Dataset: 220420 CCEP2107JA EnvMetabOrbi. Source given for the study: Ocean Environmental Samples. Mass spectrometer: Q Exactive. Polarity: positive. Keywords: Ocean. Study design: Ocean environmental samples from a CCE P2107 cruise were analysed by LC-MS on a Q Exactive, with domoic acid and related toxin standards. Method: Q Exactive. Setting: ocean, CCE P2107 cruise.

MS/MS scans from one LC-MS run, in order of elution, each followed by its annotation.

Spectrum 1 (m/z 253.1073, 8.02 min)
91.054[72](C7H7+) 93.070[75](C7H9+) 105.070[271](C8H9+)
107.086[84](C8H11+) 109.065[82](C7H9O+) 119.086[265](C9H11+)
121.101[73](C9H13+) 123.081[157](C8H11O+) 133.065[113](C9H9O+)
133.101[117](C10H13+) 135.081[166](C9H11O+) 147.081[278](C10H11O+)
149.096[184](C10H13O+) 151.076[432](C9H11O2+) 161.096[110](C11H13O+ (loss of C2H4O4))
165.091[265](C10H13O2+ (loss of C3H4O3)) 175.076[144](C11H11O2+ (loss of C2H6O3)) 175.112[130](C12H15O+ (loss of CH2O4))
179.071[994](C10H11O3+ (loss of C3H6O2)) 179.106[148](C11H15O2+ (loss of C2H2O3)) 193.086[554](C11H13O3+ (loss of C2H4O2))
193.123[125] 203.107[79] 207.102[143](C12H15O3+ (loss of CH2O2))
221.081[211](C12H13O4+ (loss of CH4O)) 221.117[121] 225.112[999](C12H17O4+ (loss of CO))
253.108[108](C13H17O5+ (precursor))
ID: The ion is C13H17O5+.

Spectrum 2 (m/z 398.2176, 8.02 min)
133.101[319](C10H13+) 215.107[341](C14H15O2+) 229.123[406]
243.102[370] 243.139[440] 257.118[329]
257.154[368](C17H21O2+) 261.112[316] 271.097[341]
271.133[461](C17H19O3+) 275.128[367] 285.149[469](C18H21O3+)
289.107[428] 289.144[440](C17H21O4+) 303.123[416](C17H19O5+ (loss of C3H13NO2))
303.159[839](C18H23O4+ (loss of C2H9NO3)) 317.139[322](C18H21O5+ (loss of C2H11NO2)) 317.175[344](C19H25O4+ (loss of CH7NO3))
321.133[402](C17H21O6+ (loss of C3H11NO)) 321.170[399](C18H25O5+ (loss of C2H7NO2)) 331.154[743](C19H23O5+ (loss of CH9NO2))
335.186[454](C19H27O5+ (loss of CH5NO2)) 345.169[395](C20H25O5+ (loss of 2 H2O + NH3)) 349.128[492]
349.165[999](C19H25O6+ (loss of CH7NO)) 363.181[840](C20H27O6+ (loss of H2O + NH3)) 381.153[335]
381.191[643](C20H29O7+ (loss of NH3))
ID: C20H32NO7+; most likely C20H28O7 as [M+NH4]+. No structure assigned.

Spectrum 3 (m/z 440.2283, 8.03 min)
107.086[313](C8H11+) 131.086[298](C10H11+) 133.101[480](C10H13+)
149.096[296](C10H13O+) 151.112[760](C10H15O+) 175.112[284](C12H15O+)
193.122[286](C12H17O2+) 243.138[286](C16H19O2+) 267.138[313]
271.133[341] 285.149[438] 295.133[293](C19H19O3+)
299.128[285] 299.165[304](C19H23O3+) 313.144[465](C19H21O4+)
317.175[289](C19H25O4+) 327.159[552](C20H23O4+) 331.155[489](C19H23O5+)
345.170[763](C20H25O5+ (loss of C2H9NO3)) 355.154[358](C21H23O5+ (loss of CH11NO3)) 359.149[324](C20H23O6+ (loss of C2H11NO2))
363.181[368](C20H27O6+ (loss of C2H7NO2)) 373.165[740](C21H25O6+ (loss of CH9NO2)) 377.200[307]
391.137[401] 391.176[999](C21H27O7+ (loss of CH7NO)) 405.192[753](C22H29O7+ (loss of H2O + NH3))
423.208[463]
ID: C22H34NO8+; most likely C22H30O8 as [M+NH4]+. No structure assigned.

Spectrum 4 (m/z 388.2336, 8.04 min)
85.029[215](C4H5O2+) 93.070[263](C7H9+) 97.029[355](C5H5O2+)
105.070[220](C8H9+) 111.044[999](C6H7O2+) 129.055[429](C6H9O3+)
133.101[678](C10H13+) 135.081[209](C9H11O+) 147.117[353](C11H15+)
149.096[258](C10H13O+) 151.112[945](C10H15O+) 175.112[287](C12H15O+)
193.123[679](C12H17O2+) 211.133[303](C12H19O3+) 219.102[238]
225.149[240](C13H21O3+) 229.123[223] 233.117[285]
261.113[311] 279.123[274] 289.144[329](C17H21O4+ (loss of C2H13NO3))
293.139[285](C16H21O5+ (loss of C3H13NO2)) 307.118[229] 307.155[299](C17H23O5+ (loss of C2H11NO2))
321.134[245] 321.170[270](C18H25O5+ (loss of CH9NO2)) 339.144[445]
339.181[365](C18H27O6+ (loss of CH7NO))
ID: C19H34NO7+; most likely C19H30O7 as [M+NH4]+. No structure assigned.

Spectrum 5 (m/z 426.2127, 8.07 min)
131.086[286](C10H11+) 145.101[257](C11H13+) 149.096[270](C10H13O+)
191.107[237](C12H15O2+) 229.123[267](C15H17O2+) 239.108[241]
243.139[306](C16H19O2+) 253.124[266] 257.118[390]
271.133[534] 285.113[267] 285.149[314](C18H21O3+)
289.144[300](C17H21O4+) 299.128[593](C18H19O4+) 303.159[343](C18H23O4+)
313.144[420](C19H21O4+) 317.139[554](C18H21O5+) 327.123[239](C19H19O5+ (loss of C2H13NO3))
331.154[734](C19H23O5+ (loss of C2H9NO3)) 345.134[428](C19H21O6+ (loss of C2H11NO2)) 345.171[317](C20H25O5+ (loss of CH7NO3))
349.165[454](C19H25O6+ (loss of C2H7NO2)) 359.149[597](C20H23O6+ (loss of CH9NO2)) 359.187[280]
363.181[330](C20H27O6+ (loss of CH5NO2)) 377.160[999](C20H25O7+ (loss of CH7NO)) 391.175[656](C21H27O7+ (loss of H2O + NH3))
409.186[525](C21H29O8+ (loss of NH3))
ID: C21H32NO8+; most likely C21H28O8 as [M+NH4]+. No structure assigned.

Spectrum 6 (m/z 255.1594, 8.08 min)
79.054[130](C6H7+) 91.054[75](C7H7+) 93.070[243](C7H9+)
97.065[57](C6H9O+) 105.070[121](C8H9+) 107.049[110](C7H7O+)
107.086[252](C8H11+) 117.070[83](C9H9+) 119.086[109](C9H11+)
121.065[188](C8H9O+) 121.101[384](C9H13+) 131.086[791](C10H11+)
135.081[117](C9H11O+) 135.117[374](C10H15+) 145.101[842](C11H13+)
147.081[94] 149.060[307] 149.096[999](C10H13O+)
155.070[74](C8H11O3+) 163.076[94] 163.112[949](C11H15O+ (loss of C3H8O3))
173.096[149](C12H13O+ (loss of C2H10O3)) 181.086[56](C10H13O3+ (loss of C4H10O)) 191.107[818](C12H15O2+ (loss of C2H8O2))
195.102[81](C11H15O3+ (loss of C3H8O)) 195.138[122](C12H19O2+ (loss of C2H4O2)) 205.122[402](C13H17O2+ (loss of CH6O2))
223.133[615](C13H19O3+ (loss of CH4O))
ID: C14H23O4+; most likely C14H22O4 as [M+H]+. No structure assigned. Class: Fatty Acyls.

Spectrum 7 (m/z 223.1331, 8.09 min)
79.054[123](C6H7+) 91.054[153](C7H7+) 93.070[220](C7H9+)
97.065[55](C6H9O+) 105.070[144](C8H9+) 107.049[112](C7H7O+)
107.086[261](C8H11+) 109.065[49](C7H9O+) 117.070[88](C9H9+)
119.086[97](C9H11+) 121.065[162](C8H9O+) 121.101[291](C9H13+)
131.086[938](C10H11+ (loss of C3H8O3)) 135.081[145] 135.117[145]
145.101[864](C11H13+ (loss of C2H6O3)) 147.080[66](C10H11O+ (loss of C3H8O2)) 147.117[42](C11H15+ (loss of C2H4O3))
149.060[53](C9H9O2+ (loss of C4H10O)) 149.096[911](C10H13O+ (loss of C3H6O2)) 163.076[67](C10H11O2+ (loss of C3H8O))
163.112[690](C11H15O+ (loss of C2H4O2)) 167.070[71](C9H11O3+ (loss of C4H8)) 173.096[84](C12H13O+ (loss of CH6O2))
191.071[159] 191.107[999](C12H15O2+ (loss of CH4O)) 205.122[195](C13H17O2+ (loss of H2O))
223.133[389](C13H19O3+ (precursor))
ID: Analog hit: Methyl jasmonate | CCC=CCC1C(=O)CCC1CC(=O)OC | [M+H]+ | delta -2.0157 | -H2. (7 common, 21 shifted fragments) Likely C13H18O3, observed as [M+H]+. Reads as two fewer hydrogens (one more ring or double bond). The scaffold is a hypothesis. Possibly an in-source product of 6.

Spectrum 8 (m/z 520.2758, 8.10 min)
81.034[477](C5H5O+) 85.029[399](C4H5O2+) 93.070[204](C7H9+)
99.044[272](C5H7O2+) 103.039[230](C4H7O3+) 109.029[208](C6H5O2+)
115.039[440](C5H7O3+) 123.044[184](C7H7O2+) 127.039[856](C6H7O3+)
133.101[616](C10H13+) 139.039[196](C7H7O3+) 143.034[316](C6H7O4+)
147.117[539](C11H15+) 151.039[277](C8H7O3+) 151.112[698](C10H15O+)
155.034[203](C7H7O4+) 165.055[246](C9H9O3+) 169.050[824](C8H9O4+)
169.087[190](C9H13O3+) 175.112[210](C12H15O+) 193.122[190](C12H17O2+)
207.138[352](C13H19O2+) 211.060[253](C10H11O5+) 225.149[961](C13H21O3+)
229.071[230](C10H13O6+) 247.081[398](C10H15O7+) 339.182[240]
471.224[999](C23H35O10+ (loss of CH7NO))
ID: C24H42NO11+; most likely C24H38O11 as [M+NH4]+. No structure assigned.

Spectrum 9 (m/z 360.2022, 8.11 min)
107.086[97](C8H11+) 131.086[425](C10H11+) 132.089[324]
135.081[95](C9H11O+) 145.101[259](C11H13+) 146.105[197]
149.096[973](C10H13O+) 150.100[244] 163.112[320](C11H15O+)
164.115[114] 167.107[387](C10H15O2+) 168.110[151]
191.107[471](C12H15O2+) 192.110[152] 201.091[106]
205.086[333] 205.122[176] 206.126[127]
209.117[117](C12H17O3+) 219.102[135] 223.133[999](C13H19O3+)
224.137[320] 233.118[97](C14H17O3+) 241.144[240](C13H21O4+)
247.097[219](C14H15O4+) 251.128[212](C14H19O4+) 279.123[370](C15H19O5+ (loss of C2H11NO2))
311.149[148](C16H23O6+ (loss of CH7NO))
ID: C17H30NO7+; most likely C17H26O7 as [M+NH4]+. No structure assigned.

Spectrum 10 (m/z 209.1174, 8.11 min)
79.055[91](C6H7+) 83.049[78](C5H7O+) 91.054[185](C7H7+)
93.070[236](C7H9+) 95.049[70](C6H7O+) 97.065[56](C6H9O+)
105.070[201](C8H9+) 107.049[53](C7H7O+) 107.086[860](C8H11+)
109.065[48](C7H9O+) 117.070[46](C9H9+ (loss of C3H8O3)) 119.086[39]
121.065[83](C8H9O+ (loss of C4H8O2)) 121.101[326](C9H13+ (loss of C3H4O3)) 123.044[50](C7H7O2+ (loss of C5H10O))
131.086[366](C10H11+ (loss of C2H6O3)) 135.081[552](C9H11O+ (loss of C3H6O2)) 145.101[58](C11H13+ (loss of CH2O2 + H2O))
149.060[65](C9H9O2+ (loss of C3H8O)) 149.096[999](C10H13O+ (loss of C2H4O2)) 159.081[52](C11H11O+ (loss of CH6O2))
162.068[77] 163.112[69](C11H15O+ (loss of CH2O2)) 165.128[39]
177.091[471](C11H13O2+ (loss of CH4O)) 191.107[66](C12H15O2+ (loss of H2O)) 195.102[132](C11H15O3+ (loss of CH2))
209.117[164](C12H17O3+ (precursor))
ID: The ion is C12H17O3+. Possibly formed in the source.

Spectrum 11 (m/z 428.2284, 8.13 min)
115.076[407](C6H11O2+) 143.071[999](C7H11O3+) 163.112[496](C11H15O+)
223.096[679](C12H15O4+) 231.102[339](C14H15O3+) 241.123[373]
245.118[698] 255.139[358] 259.133[351]
273.113[488] 273.149[405] 277.144[729](C16H21O4+)
283.133[342](C18H19O3+) 287.128[353] 287.165[370](C18H23O3+)
301.144[617](C18H21O4+) 305.139[598] 315.160[485](C19H23O4+)
319.118[359] 319.154[369](C18H23O5+) 329.139[338](C19H21O5+ (loss of C2H13NO3))
333.170[570](C19H25O5+ (loss of C2H9NO3)) 347.149[342](C19H23O6+ (loss of C2H11NO2)) 361.165[659](C20H25O6+ (loss of CH9NO2))
361.203[376] 379.138[390] 379.176[736](C20H27O7+ (loss of CH7NO))
393.191[391](C21H29O7+ (loss of H2O + NH3))
ID: C21H34NO8+; most likely C21H30O8 as [M+NH4]+. No structure assigned.

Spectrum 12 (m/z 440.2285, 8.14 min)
109.065[289](C7H9O+) 149.096[344](C10H13O+) 229.123[341](C15H17O2+)
243.138[309](C16H19O2+) 253.124[301] 257.117[316]
267.138[305] 285.149[473] 299.128[366]
299.165[331](C19H23O3+) 303.160[315](C18H23O4+) 313.144[637](C19H21O4+)
317.139[308] 327.159[525](C20H23O4+) 331.154[516](C19H23O5+)
341.139[354](C20H21O5+ (loss of C2H13NO3)) 345.133[301] 345.170[777](C20H25O5+ (loss of C2H9NO3))
359.149[392](C20H23O6+ (loss of C2H11NO2)) 359.187[313](C21H27O5+ (loss of CH7NO3)) 363.144[307](C19H23O7+ (loss of C3H11NO))
363.182[363](C20H27O6+ (loss of C2H7NO2)) 373.165[786](C21H25O6+ (loss of CH9NO2)) 377.199[380]
391.137[335] 391.176[999](C21H27O7+ (loss of CH7NO)) 405.190[699](C22H29O7+ (loss of H2O + NH3))
423.207[453]
ID: C22H34NO8+; most likely C22H30O8 as [M+NH4]+. No structure assigned.

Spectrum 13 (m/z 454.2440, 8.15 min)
93.070[224](C7H9+) 107.086[244](C8H11+) 119.086[226](C9H11+)
131.086[460](C10H11+) 133.101[272](C10H13+) 135.081[243](C9H11O+)
145.101[262](C11H13+) 147.117[225](C11H15+) 149.096[892](C10H13O+)
151.112[248](C10H15O+) 163.112[244](C11H15O+) 167.107[776](C10H15O2+)
191.107[423](C12H15O2+) 207.101[211](C12H15O3+) 209.117[999](C12H17O3+)
271.132[219] 299.127[211] 327.158[264]
341.174[215] 345.132[266] 359.147[248]
359.185[256](C21H27O5+ (loss of C2H9NO3)) 377.158[257] 387.180[351](C22H27O6+ (loss of CH9NO2))
405.152[359] 405.191[292](C22H29O7+ (loss of CH7NO)) 419.212[282]
437.171[245]
ID: C23H36NO8+; most likely C23H32O8 as [M+NH4]+. No structure assigned.

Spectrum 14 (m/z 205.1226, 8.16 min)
83.049[19] 85.029[91](C4H5O2+) 91.054[74](C7H7+)
105.070[64](C8H9+) 107.085[15] 117.070[131](C9H9+ (loss of C4H8O2))
119.086[17] 121.101[17] 129.070[43](C10H9+ (loss of C3H8O2))
130.078[41] 131.086[999](C10H11+ (loss of C3H6O2)) 135.081[21]
143.086[23] 145.065[40] 145.101[936](C11H13+ (loss of C2H4O2))
147.080[16] 149.060[146](C9H9O2+ (loss of C4H8)) 149.096[40]
159.081[45](C11H11O+ (loss of C2H6O)) 159.117[52](C12H15+ (loss of CH2O2)) 163.076[24]
163.112[42](C11H15O+ (loss of C2H2O)) 173.096[62](C12H13O+ (loss of CH4O)) 176.083[40]
177.091[118](C11H13O2+ (loss of C2H4)) 177.127[32] 187.112[79](C13H15O+ (loss of H2O))
205.122[401](C13H17O2+ (precursor))
ID: The ion is C13H17O2+.

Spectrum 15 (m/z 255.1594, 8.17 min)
79.054[99](C6H7+) 81.070[27] 91.054[71](C7H7+)
93.070[124](C7H9+) 95.049[42](C6H7O+) 105.070[104](C8H9+)
107.049[99](C7H7O+) 107.085[123](C8H11+) 117.070[48](C9H9+)
119.086[64](C9H11+) 121.065[71](C8H9O+) 121.101[285](C9H13+)
129.070[47](C10H9+) 131.086[912](C10H11+) 135.117[67](C10H15+)
145.101[999](C11H13+) 147.080[170] 149.096[636](C10H13O+)
155.070[79](C8H11O3+) 163.112[359](C11H15O+ (loss of C3H8O3)) 165.091[48](C10H13O2+ (loss of C4H10O2))
167.070[36] 173.096[156](C12H13O+ (loss of C2H10O3)) 181.086[24]
181.122[26] 191.107[290](C12H15O2+ (loss of C2H8O2)) 205.122[236](C13H17O2+ (loss of CH6O2))
223.133[478](C13H19O3+ (loss of CH4O))
ID: C14H23O4+; most likely C14H22O4 as [M+H]+. No structure assigned. Class: Fatty Acyls.

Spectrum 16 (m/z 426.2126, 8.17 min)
107.086[294](C8H11+) 225.129[293](C16H17O+) 229.123[387](C15H17O2+)
239.108[364] 243.139[397](C16H19O2+) 253.123[370]
257.118[373] 271.133[613] 285.112[297]
285.149[410](C18H21O3+) 289.143[407](C17H21O4+) 299.128[587](C18H19O4+)
303.159[310](C18H23O4+) 313.144[457](C19H21O4+) 317.139[624](C18H21O5+)
327.123[295](C19H19O5+ (loss of C2H13NO3)) 331.154[857](C19H23O5+ (loss of C2H9NO3)) 331.191[316](C20H27O4+ (loss of CH5NO4))
345.134[455](C19H21O6+ (loss of C2H11NO2)) 345.171[297](C20H25O5+ (loss of CH7NO3)) 349.165[549](C19H25O6+ (loss of C2H7NO2))
359.149[782](C20H23O6+ (loss of CH9NO2)) 359.187[333] 363.181[310](C20H27O6+ (loss of CH5NO2))
377.160[999](C20H25O7+ (loss of CH7NO)) 391.174[679] 391.214[435]
409.186[588](C21H29O8+ (loss of NH3))
ID: C21H32NO8+; most likely C21H28O8 as [M+NH4]+. No structure assigned.

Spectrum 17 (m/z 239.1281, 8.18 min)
79.055[50](C6H7+) 83.049[297](C5H7O+) 91.054[436](C7H7+)
93.070[86](C7H9+) 97.065[73](C6H9O+) 105.070[262](C8H9+)
107.086[33](C8H11+) 109.029[28](C6H5O2+) 119.086[763](C9H11+)
121.101[68](C9H13+) 123.044[34](C7H7O2+) 125.060[110](C7H9O2+)
127.039[32] 133.101[999](C10H13+) 137.060[31](C8H9O2+)
137.096[81](C9H13O+) 143.086[79] 147.081[113](C10H11O+ (loss of C3H8O3))
151.076[39](C9H11O2+ (loss of C4H8O2)) 151.112[71](C10H15O+ (loss of C3H4O3)) 161.096[393](C11H13O+ (loss of C2H6O3))
165.091[277](C10H13O2+ (loss of C3H6O2)) 179.107[180](C11H15O2+ (loss of C2H4O2)) 189.091[45](C12H13O2+ (loss of CH6O2))
193.123[386](C12H17O2+ (loss of CH2O2)) 207.102[217](C12H15O3+ (loss of CH4O)) 221.117[39](C13H17O3+ (loss of H2O))
239.128[78](C13H19O4+ (precursor))
ID: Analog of Methyl jasmonate (CCC=CCC1C(=O)CCC1CC(=O)OC); mass difference +13.9793, +O -H2. (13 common, 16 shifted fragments) Formula C13H18O4, [M+H]+. The scaffold is a hypothesis.

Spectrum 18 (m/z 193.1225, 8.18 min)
79.054[18] 91.054[594](C7H7+) 93.070[25]
105.070[442](C8H9+ (loss of C4H8O2)) 117.070[22] 119.086[517](C9H11+ (loss of C3H6O2))
123.080[10] 131.086[31] 133.065[33]
133.101[999](C10H13+ (loss of C2H4O2)) 135.081[11] 137.060[15]
143.086[24] 147.081[13] 147.117[20]
151.076[19] 151.112[58](C10H15O+ (loss of C2H2O)) 161.060[11]
161.096[116](C11H13O+ (loss of CH4O)) 165.091[16] 175.112[16]
193.123[137](C12H17O2+ (precursor))
ID: The ion is C12H17O2+.

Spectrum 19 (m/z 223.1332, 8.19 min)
79.055[121](C6H7+) 81.070[38](C6H9+) 91.054[110](C7H7+)
93.070[169](C7H9+) 95.049[50](C6H7O+) 105.070[150](C8H9+)
107.049[126](C7H7O+) 107.086[169](C8H11+) 117.070[72](C9H9+)
119.086[84](C9H11+) 121.065[119](C8H9O+) 121.101[288](C9H13+)
129.070[50](C10H9+ (loss of C3H10O3)) 131.086[913](C10H11+ (loss of C3H8O3)) 135.081[55]
135.117[85] 145.101[999](C11H13+ (loss of C2H6O3)) 147.081[181](C10H11O+ (loss of C3H8O2))
149.096[849](C10H13O+ (loss of C3H6O2)) 163.076[45](C10H11O2+ (loss of C3H8O)) 163.112[412](C11H15O+ (loss of C2H4O2))
165.091[42](C10H13O2+ (loss of C3H6O)) 167.070[47](C9H11O3+ (loss of C4H8)) 173.096[121](C12H13O+ (loss of CH6O2))
181.086[31] 191.107[294](C12H15O2+ (loss of CH4O)) 205.123[173](C13H17O2+ (loss of H2O))
223.133[382](C13H19O3+ (precursor))
ID: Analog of Methyl jasmonate (CCC=CCC1C(=O)CCC1CC(=O)OC); mass difference -2.0157, -H2. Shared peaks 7, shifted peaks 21. That gives C13H18O3 ([M+H]+). Probably two fewer hydrogens (one more ring or double bond); the site is not known. The formula is firmer than the structure. Possibly an in-source product of 15.

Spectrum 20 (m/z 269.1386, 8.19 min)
83.049[34] 91.054[88](C7H7+) 95.049[127](C6H7O+)
97.065[33] 105.070[88](C8H9+) 109.029[51](C6H5O2+)
113.060[121](C6H9O2+) 117.070[55](C9H9+) 119.086[35]
131.086[470](C10H11+) 133.101[165](C10H13+) 135.081[96](C9H11O+)
141.055[110](C7H9O3+) 145.065[60](C10H9O+) 149.096[104](C10H13O+)
159.066[34] 159.080[195](C11H11O+) 163.075[44](C10H11O2+)
167.086[46](C13H11+) 169.050[69](C8H9O4+) 173.081[47](C8H13O4+ (loss of C6H8O))
177.091[263](C11H13O2+ (loss of C3H8O3)) 187.075[55](C12H11O2+ (loss of C2H10O3)) 191.107[89](C12H15O2+ (loss of C2H6O3))
201.076[51](C9H13O5+ (loss of C5H8)) 205.086[999](C12H13O3+ (loss of C2H8O2)) 209.117[93](C12H17O3+ (loss of C2H4O2))
237.112[209](C13H17O4+ (loss of CH4O))
ID: C14H21O5+; most likely C14H20O5 as [M+H]+. No structure assigned.

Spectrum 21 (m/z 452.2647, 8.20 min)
91.054[58](C7H7+) 93.070[59](C7H9+) 105.070[120](C8H9+)
109.065[43](C7H9O+) 119.086[352](C9H11+) 121.065[47](C8H9O+)
123.081[112](C8H11O+) 133.101[78](C10H13+) 137.096[59](C9H13O+)
143.086[44](C11H11+) 147.081[262](C10H11O+) 151.112[82](C10H15O+)
161.096[126](C11H13O+) 163.112[84](C11H15O+) 165.091[651](C10H13O2+)
179.107[49](C11H15O2+) 183.102[318](C10H15O3+) 189.091[225](C12H13O2+)
193.122[42](C12H17O2+) 207.102[999](C12H15O3+) 211.133[43](C12H19O3+)
225.112[609](C12H17O4+) 357.169[59](C21H25O5+ (loss of C3H13NO2)) 385.166[55]
403.176[72] 417.187[68] 434.255[59](C24H36NO6+ (loss of H2O))
435.199[59]
ID: The ion is C24H38NO7+.

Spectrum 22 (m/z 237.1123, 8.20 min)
83.049[81](C5H7O+) 91.054[192](C7H7+) 93.070[84](C7H9+)
95.049[268](C6H7O+) 105.070[190](C8H9+) 107.086[114](C8H11+)
117.070[145](C9H9+) 119.086[97](C9H11+) 121.101[72](C9H13+)
131.086[914](C10H11+) 133.101[227](C10H13+) 135.081[254](C9H11O+)
145.065[123](C10H9O+ (loss of C3H8O3)) 149.096[219](C10H13O+ (loss of C3H4O3)) 159.081[340](C11H11O+ (loss of C2H6O3))
159.117[86](C12H15+ (loss of CH2O4)) 163.076[149](C10H11O2+ (loss of C3H6O2)) 163.112[66](C11H15O+ (loss of C2H2O3))
177.091[429](C11H13O2+ (loss of C2H4O2)) 177.127[104] 179.107[59](C11H15O2+ (loss of C2H2O2))
187.076[81](C12H11O2+ (loss of CH6O2)) 191.107[70](C12H15O2+ (loss of CH2O2)) 191.143[91]
205.086[999](C12H13O3+ (loss of CH4O)) 205.122[73] 219.138[126]
237.112[66](C13H17O4+ (precursor))
ID: The ion is C13H17O4+.
